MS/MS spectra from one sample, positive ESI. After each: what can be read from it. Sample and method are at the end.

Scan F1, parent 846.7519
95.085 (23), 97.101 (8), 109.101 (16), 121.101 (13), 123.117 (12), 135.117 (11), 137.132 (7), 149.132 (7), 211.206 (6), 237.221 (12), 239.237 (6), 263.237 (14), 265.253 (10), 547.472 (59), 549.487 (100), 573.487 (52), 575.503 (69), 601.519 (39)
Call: [M+NH4]+ of TG 50:3, C53H96O6 (rule-based lipid annotation). Retention time: 27.1 min.
Peak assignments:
  601.519 C39H69O4+
  575.503 C37H67O4+
  573.487 C37H65O4+
  549.487 C35H65O4+
  547.472 C35H63O4+
  265.253 C18H33O+
  263.237 C18H31O+
  239.237 C16H31O+
  237.221 C16H29O+
  211.206 C14H27O+
  149.132 C11H17+
  137.132 C10H17+
  135.117 C10H15+
  123.117 C9H15+
  121.101 C9H13+
  109.101 C8H13+
  97.101 C7H13+
  95.085 C7H11+

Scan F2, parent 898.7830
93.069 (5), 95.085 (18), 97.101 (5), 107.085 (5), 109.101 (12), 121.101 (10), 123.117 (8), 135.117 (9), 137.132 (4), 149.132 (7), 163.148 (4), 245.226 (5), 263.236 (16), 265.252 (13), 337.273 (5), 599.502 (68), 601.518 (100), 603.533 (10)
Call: Lipid: TG 54:5 (C57H100O6, [M+NH4]+). Retention time: 27.2 min.
Peak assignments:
  603.533 C39H71O4+
  601.518 C39H69O4+
  599.502 C39H67O4+
  337.273 C21H37O3+
  265.252 C18H33O+
  263.236 C18H31O+
  245.226 C18H29+
  163.148 C12H19+
  149.132 C11H17+
  137.132 C10H17+
  135.117 C10H15+
  123.117 C9H15+
  121.101 C9H13+
  109.101 C8H13+
  107.085 C8H11+
  97.101 C7H13+
  95.085 C7H11+
  93.069 C7H9+

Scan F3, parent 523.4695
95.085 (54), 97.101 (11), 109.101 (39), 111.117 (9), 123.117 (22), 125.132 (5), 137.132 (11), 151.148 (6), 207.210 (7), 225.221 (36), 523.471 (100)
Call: Ion formula C33H63O4+; adduct and structure open. Retention time: 27.6 min.
Peak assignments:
  523.471 C33H63O4+ (precursor)
  225.221 C15H29O+
  207.210 C15H27+
  151.148 C11H19+
  137.132 C10H17+
  125.132 C9H17+
  123.117 C9H15+
  111.117 C8H15+
  109.101 C8H13+
  97.101 C7H13+
  95.085 C7H11+

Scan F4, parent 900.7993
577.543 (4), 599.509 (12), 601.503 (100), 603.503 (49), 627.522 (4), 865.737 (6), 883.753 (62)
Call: Ion formula C57H106NO6+; adduct and structure open. Retention time: 27.7 min.
Peak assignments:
  601.503 C38H67NO4+•

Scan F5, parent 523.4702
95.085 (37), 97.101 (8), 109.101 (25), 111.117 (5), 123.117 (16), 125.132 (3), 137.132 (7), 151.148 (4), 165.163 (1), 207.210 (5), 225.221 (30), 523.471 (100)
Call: Ion formula C33H63O4+; adduct and structure open. Retention time: 27.8 min.
Peak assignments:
  523.471 C33H63O4+ (precursor)
  225.221 C15H29O+
  207.210 C15H27+
  151.148 C11H19+
  137.132 C10H17+
  125.132 C9H17+
  123.117 C9H15+
  111.117 C8H15+
  109.101 C8H13+
  97.101 C7H13+
  95.085 C7H11+

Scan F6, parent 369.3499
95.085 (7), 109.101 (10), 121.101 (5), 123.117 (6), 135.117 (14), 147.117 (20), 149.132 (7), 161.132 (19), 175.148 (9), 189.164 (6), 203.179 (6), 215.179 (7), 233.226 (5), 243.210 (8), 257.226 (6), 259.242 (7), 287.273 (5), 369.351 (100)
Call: Ion formula C27H45+; adduct and structure open. Retention time: 27.8 min.
Peak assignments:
  369.351 C27H45+ (precursor)
  287.273 C21H35+ (C6H10 lost)
  259.242 C19H31+
  257.226 C19H29+
  243.210 C18H27+
  233.226 C17H29+
  215.179 C16H23+
  203.179 C15H23+
  189.164 C14H21+
  175.148 C13H19+
  161.132 C12H17+
  149.132 C11H17+
  147.117 C11H15+
  135.117 C10H15+
  123.117 C9H15+
  121.101 C9H13+
  109.101 C8H13+
  95.085 C7H11+

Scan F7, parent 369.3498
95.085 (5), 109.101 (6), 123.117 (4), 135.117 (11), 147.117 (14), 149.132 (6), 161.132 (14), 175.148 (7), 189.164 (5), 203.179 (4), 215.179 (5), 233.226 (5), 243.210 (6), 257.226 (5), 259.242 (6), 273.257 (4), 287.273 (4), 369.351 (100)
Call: Ion formula C27H45+; adduct and structure open. Retention time: 27.9 min.
Peak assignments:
  369.351 C27H45+ (precursor)
  287.273 C21H35+ (C6H10 lost)
  273.257 C20H33+ (C7H12 lost)
  259.242 C19H31+
  257.226 C19H29+
  243.210 C18H27+
  233.226 C17H29+
  215.179 C16H23+
  203.179 C15H23+
  189.164 C14H21+
  175.148 C13H19+
  161.132 C12H17+
  149.132 C11H17+
  147.117 C11H15+
  135.117 C10H15+
  123.117 C9H15+
  109.101 C8H13+
  95.085 C7H11+

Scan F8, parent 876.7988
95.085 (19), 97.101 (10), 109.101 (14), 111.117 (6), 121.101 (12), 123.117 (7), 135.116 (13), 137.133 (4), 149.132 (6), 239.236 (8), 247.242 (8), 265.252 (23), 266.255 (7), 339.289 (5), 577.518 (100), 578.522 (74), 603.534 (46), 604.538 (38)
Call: Lipid: TG 52:2 (C55H102O6, [M+NH4]+). Retention time: 28.0 min.
Peak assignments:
  603.534 C39H71O4+
  577.518 C37H69O4+
  339.289 C21H39O3+
  265.252 C18H33O+
  247.242 C18H31+
  239.236 C16H31O+
  149.132 C11H17+
  137.133 C10H17+
  135.116 C10H15+
  123.117 C9H15+
  121.101 C9H13+
  111.117 C8H15+
  109.101 C8H13+
  97.101 C7H13+
  95.085 C7H11+

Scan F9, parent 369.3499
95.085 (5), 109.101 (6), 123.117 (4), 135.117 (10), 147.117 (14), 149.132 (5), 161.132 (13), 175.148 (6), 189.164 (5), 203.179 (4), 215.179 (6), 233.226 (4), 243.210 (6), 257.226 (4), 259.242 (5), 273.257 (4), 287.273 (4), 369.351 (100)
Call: Ion formula C27H45+; adduct and structure open. Likely class: Steroids and steroid derivatives. Retention time: 28.1 min.
Peak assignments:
  369.351 C27H45+ (precursor)
  287.273 C21H35+ (C6H10 lost)
  273.257 C20H33+ (C7H12 lost)
  259.242 C19H31+
  257.226 C19H29+
  243.210 C18H27+
  233.226 C17H29+
  215.179 C16H23+
  203.179 C15H23+
  189.164 C14H21+
  175.148 C13H19+
  161.132 C12H17+
  149.132 C11H17+
  147.117 C11H15+
  135.117 C10H15+
  123.117 C9H15+
  109.101 C8H13+
  95.085 C7H11+

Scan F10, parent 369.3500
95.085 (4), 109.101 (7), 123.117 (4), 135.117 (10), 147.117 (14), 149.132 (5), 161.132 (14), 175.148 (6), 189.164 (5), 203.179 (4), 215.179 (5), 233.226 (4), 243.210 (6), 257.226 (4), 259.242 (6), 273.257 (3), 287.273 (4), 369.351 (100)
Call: Ion formula C27H45+; adduct and structure open. Likely class: Steroids and steroid derivatives. Retention time: 28.3 min.
Peak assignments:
  369.351 C27H45+ (precursor)
  287.273 C21H35+ (C6H10 lost)
  273.257 C20H33+ (C7H12 lost)
  259.242 C19H31+
  257.226 C19H29+
  243.210 C18H27+
  233.226 C17H29+
  215.179 C16H23+
  203.179 C15H23+
  189.164 C14H21+
  175.148 C13H19+
  161.132 C12H17+
  149.132 C11H17+
  147.117 C11H15+
  135.117 C10H15+
  123.117 C9H15+
  109.101 C8H13+
  95.085 C7H11+

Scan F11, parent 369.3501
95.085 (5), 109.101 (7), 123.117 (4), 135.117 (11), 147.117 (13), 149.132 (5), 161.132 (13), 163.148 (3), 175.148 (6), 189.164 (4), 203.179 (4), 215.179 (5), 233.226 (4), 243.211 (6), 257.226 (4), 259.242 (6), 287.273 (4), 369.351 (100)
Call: Ion formula C27H45+; adduct and structure open. Likely class: Steroids and steroid derivatives. Retention time: 28.4 min.
Peak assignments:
  369.351 C27H45+ (precursor)
  287.273 C21H35+ (C6H10 lost)
  259.242 C19H31+
  257.226 C19H29+
  243.211 C18H27+
  233.226 C17H29+
  215.179 C16H23+
  203.179 C15H23+
  189.164 C14H21+
  175.148 C13H19+
  163.148 C12H19+
  161.132 C12H17+
  149.132 C11H17+
  147.117 C11H15+
  135.117 C10H15+
  123.117 C9H15+
  109.101 C8H13+
  95.085 C7H11+

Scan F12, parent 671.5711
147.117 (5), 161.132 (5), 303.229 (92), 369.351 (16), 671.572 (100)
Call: [M+Na]+ of C45H76O2. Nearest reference: CE 18:2; the fit is partial. Double-bond position and branching are not determined. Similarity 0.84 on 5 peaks. Retention time: 28.5 min.
Peak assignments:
  671.572 C45H76NaO2+ (precursor)
  369.351 C27H45+
  303.229 C18H32NaO2+
  161.132 C12H17+

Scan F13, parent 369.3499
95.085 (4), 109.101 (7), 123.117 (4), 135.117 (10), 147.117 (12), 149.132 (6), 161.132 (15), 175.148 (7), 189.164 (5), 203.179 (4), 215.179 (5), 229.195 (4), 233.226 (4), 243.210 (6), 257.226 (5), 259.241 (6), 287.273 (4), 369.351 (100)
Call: Ion formula C27H45+; adduct and structure open. Retention time: 28.6 min.
Peak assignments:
  369.351 C27H45+ (precursor)
  287.273 C21H35+ (C6H10 lost)
  259.241 C19H31+
  257.226 C19H29+
  243.210 C18H27+
  233.226 C17H29+
  229.195 C17H25+
  215.179 C16H23+
  203.179 C15H23+
  189.164 C14H21+
  175.148 C13H19+
  161.132 C12H17+
  149.132 C11H17+
  147.117 C11H15+
  135.117 C10H15+
  123.117 C9H15+
  109.101 C8H13+
  95.085 C7H11+

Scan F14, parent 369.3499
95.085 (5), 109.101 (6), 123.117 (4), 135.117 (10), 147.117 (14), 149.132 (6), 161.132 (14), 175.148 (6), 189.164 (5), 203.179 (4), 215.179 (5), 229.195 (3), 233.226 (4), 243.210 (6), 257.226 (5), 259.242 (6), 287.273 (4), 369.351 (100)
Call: Ion formula C27H45+; adduct and structure open. Likely class: Steroids and steroid derivatives. Retention time: 28.8 min.
Peak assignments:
  369.351 C27H45+ (precursor)
  287.273 C21H35+ (C6H10 lost)
  259.242 C19H31+
  257.226 C19H29+
  243.210 C18H27+
  233.226 C17H29+
  229.195 C17H25+
  215.179 C16H23+
  203.179 C15H23+
  189.164 C14H21+
  175.148 C13H19+
  161.132 C12H17+
  149.132 C11H17+
  147.117 C11H15+
  135.117 C10H15+
  123.117 C9H15+
  109.101 C8H13+
  95.085 C7H11+

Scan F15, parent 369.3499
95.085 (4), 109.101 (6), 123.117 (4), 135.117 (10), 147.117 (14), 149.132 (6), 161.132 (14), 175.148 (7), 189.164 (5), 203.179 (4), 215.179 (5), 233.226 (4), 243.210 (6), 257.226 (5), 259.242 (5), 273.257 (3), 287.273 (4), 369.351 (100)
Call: Ion formula C27H45+; adduct and structure open. Likely class: Steroids and steroid derivatives. Retention time: 29.2 min.
Peak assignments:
  369.351 C27H45+ (precursor)
  287.273 C21H35+ (C6H10 lost)
  273.257 C20H33+ (C7H12 lost)
  259.242 C19H31+
  257.226 C19H29+
  243.210 C18H27+
  233.226 C17H29+
  215.179 C16H23+
  203.179 C15H23+
  189.164 C14H21+
  175.148 C13H19+
  161.132 C12H17+
  149.132 C11H17+
  147.117 C11H15+
  135.117 C10H15+
  123.117 C9H15+
  109.101 C8H13+
  95.085 C7H11+

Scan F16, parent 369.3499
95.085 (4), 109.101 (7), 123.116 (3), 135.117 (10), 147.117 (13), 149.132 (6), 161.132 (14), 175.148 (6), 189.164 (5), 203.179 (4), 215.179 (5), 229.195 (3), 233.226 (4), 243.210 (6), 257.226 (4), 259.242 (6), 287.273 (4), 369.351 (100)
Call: Ion formula C27H45+; adduct and structure open. Retention time: 29.3 min.
Peak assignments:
  369.351 C27H45+ (precursor)
  287.273 C21H35+ (C6H10 lost)
  259.242 C19H31+
  257.226 C19H29+
  243.210 C18H27+
  233.226 C17H29+
  229.195 C17H25+
  215.179 C16H23+
  203.179 C15H23+
  189.164 C14H21+
  175.148 C13H19+
  161.132 C12H17+
  149.132 C11H17+
  147.117 C11H15+
  135.117 C10H15+
  123.116 C9H15+
  109.101 C8H13+
  95.085 C7H11+

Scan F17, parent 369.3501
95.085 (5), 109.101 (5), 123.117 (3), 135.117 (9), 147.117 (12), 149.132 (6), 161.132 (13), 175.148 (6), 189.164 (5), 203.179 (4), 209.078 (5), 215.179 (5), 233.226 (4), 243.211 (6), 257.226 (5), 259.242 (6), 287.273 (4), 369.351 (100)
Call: Ion formula C27H45+; adduct and structure open. Likely class: Steroids and steroid derivatives. Retention time: 29.6 min.
Peak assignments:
  369.351 C27H45+ (precursor)
  287.273 C21H35+ (C6H10 lost)
  259.242 C19H31+
  257.226 C19H29+
  243.211 C18H27+
  233.226 C17H29+
  215.179 C16H23+
  203.179 C15H23+
  189.164 C14H21+
  175.148 C13H19+
  161.132 C12H17+
  149.132 C11H17+
  147.117 C11H15+
  135.117 C10H15+
  123.117 C9H15+
  109.101 C8H13+
  95.085 C7H11+

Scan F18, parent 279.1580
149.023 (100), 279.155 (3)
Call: Likely formula C16H22O4 ([M+H]+, ion C16H23O4+). Retention time: 33.0 min.
Possible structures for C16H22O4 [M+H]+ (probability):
  0.30 Dibutyl phthalate, CCCCOC(=O)c1ccccc1C(=O)OCCCC
  0.08 Octyl hydrogen phthalate, CCCCCCCCOC(=O)c1ccccc1C(=O)O
  0.06 Diisobutyl phthalate, CC(C)COC(=O)c1ccccc1C(=O)OCC(C)C
  0.56 something else
Peak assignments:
  279.155 C16H23O4+ (precursor)
  149.023 C8H5O3+

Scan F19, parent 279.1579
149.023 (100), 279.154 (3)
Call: Likely formula C16H22O4 ([M+H]+, ion C16H23O4+). Retention time: 33.2 min.
Possible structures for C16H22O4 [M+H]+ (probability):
  0.30 Dibutyl phthalate, CCCCOC(=O)c1ccccc1C(=O)OCCCC
  0.07 Octyl hydrogen phthalate, CCCCCCCCOC(=O)c1ccccc1C(=O)O
  0.06 Diisobutyl phthalate, CC(C)COC(=O)c1ccccc1C(=O)OCC(C)C
  0.57 something else
Peak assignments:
  149.023 C8H5O3+

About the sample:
Instrument: LTQ Velos ETD
Study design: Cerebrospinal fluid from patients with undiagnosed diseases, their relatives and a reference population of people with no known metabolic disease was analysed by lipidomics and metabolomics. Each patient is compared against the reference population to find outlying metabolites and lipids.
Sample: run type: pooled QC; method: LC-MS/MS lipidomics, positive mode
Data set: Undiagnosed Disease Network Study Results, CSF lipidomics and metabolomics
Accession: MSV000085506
